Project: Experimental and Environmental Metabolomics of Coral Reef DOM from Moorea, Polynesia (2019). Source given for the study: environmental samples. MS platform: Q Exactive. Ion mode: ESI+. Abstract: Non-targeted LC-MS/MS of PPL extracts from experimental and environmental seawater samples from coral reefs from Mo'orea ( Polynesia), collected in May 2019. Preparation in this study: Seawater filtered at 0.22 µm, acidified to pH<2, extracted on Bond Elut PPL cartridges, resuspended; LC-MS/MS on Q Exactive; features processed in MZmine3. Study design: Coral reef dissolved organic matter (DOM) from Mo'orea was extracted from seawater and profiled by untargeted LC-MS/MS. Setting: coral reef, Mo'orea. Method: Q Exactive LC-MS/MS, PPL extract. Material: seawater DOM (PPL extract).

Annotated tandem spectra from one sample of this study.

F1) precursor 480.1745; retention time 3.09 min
m/z 89.0598;100 [C4H9O2+] 143.0340;86 [C6H7O4+] 225.0065;79 [C6H9O7S+] 145.0496;72 [C6H9O4+] 133.0860;71 283.1753;26 [C12H27O7+] 239.1494;21 [C10H23O6+] 177.1122;20 [C8H17O4+] 463.1481;19 [C16H31O13S+ (loss of NH3)] 206.9959;15 [C6H7O6S+] 99.0442;14 [C5H7O2+] 355.1956;7 [C15H31O9+] 400.2547;6 179.0008;6 [C5H7O5S+] 195.1225;6 [C8H19O5+] 251.0218;5 [C8H11O7S+] 313.0593;5 357.0845;5
Annotation: Ion C16H34NO13S+, likely [M+NH4]+ of C16H30O13S; structure open.
Chance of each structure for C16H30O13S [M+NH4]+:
- O=C(O)CC(C(=O)OCCOCCOCCOCCOCCOCCO)S(=O)(=O)O (0.30)
- other (0.70)

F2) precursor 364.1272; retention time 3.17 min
m/z 117.0547;100 [C5H9O3+] 267.1441;74 [C11H23O7+ (loss of H3NO3S)] 133.0860;19 89.0598;15 [C4H9O2+] 161.0809;7 [C7H13O4+] 284.1705;3 207.1230;3 235.1176;2
Annotation: Ion C11H26NO10S+, likely [M+NH4]+ of C11H22O10S; structure open. Class: Organic sulfuric acids and derivatives.
Chance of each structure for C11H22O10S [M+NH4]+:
- COC(=O)COCCOCCOCCOCCOS(=O)(=O)O (in silico) (0.22)
- other (0.78)

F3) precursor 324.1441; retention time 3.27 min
m/z 279.0866;100 [C14H15O6+ (loss of C2H7N)] 219.0654;22 [C12H11O4+] 111.0441;16 [C6H7O2+] 221.0447;10 [C11H9O5+] 261.0760;10 [C14H13O5+ (loss of C2H9NO)] 191.0704;5 [C11H11O3+] 233.0812;2
Annotation: Best ion formula, uncertain: C16H22NO6+.
